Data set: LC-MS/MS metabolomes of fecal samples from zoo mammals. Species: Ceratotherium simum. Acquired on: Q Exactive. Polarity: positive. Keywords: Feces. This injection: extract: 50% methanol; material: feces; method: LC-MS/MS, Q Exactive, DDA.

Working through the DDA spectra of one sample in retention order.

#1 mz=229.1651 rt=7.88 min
210.7717 <51>
188.0013 <70>
164.9847 <335>
164.9660 <59>
163.9647 <118>
116.9516 <72>
115.0866 <999> [C5H11N2O+]
113.9644 <58>
77.9562 <44>
Annotation: The ion is C10H21N4O2+.

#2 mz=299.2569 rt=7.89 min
253.2517 <139> [C17H33O+]
245.2260 <213> [C18H29+]
147.1170 <160> [C11H15+]
141.1273 <999> [C9H17O+]
133.1012 <224> [C10H13+]
123.1168 <479> [C9H15+]
121.1012 <143> [C9H13+]
111.1167 <276> [C8H15+]
109.1012 <356> [C8H13+]
107.0855 <280> [C8H11+]
97.1011 <556> [C7H13+]
95.0855 <442> [C7H11+]
83.0855 <541> [C6H11+]
81.0699 <677> [C6H9+]
71.0856 <751> [C5H11+]
69.0700 <493> [C5H9+]
67.0543 <289> [C5H7+]
57.0702 <709> [C4H9+]
Annotation: The ion is C18H35O3+. Class: Fatty Acyls.

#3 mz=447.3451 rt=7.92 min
421.9627 <35>
325.9665 <34>
319.6792 <34>
273.2213 <999> [C19H29O+]
255.2104 <414> [C19H27+]
109.1006 <31>
90.9767 <125>
56.9905 <27>
52.0451 <24>
Annotation: C28H47O4+; most likely C28H46O4 as [M+H]+. No structure assigned.
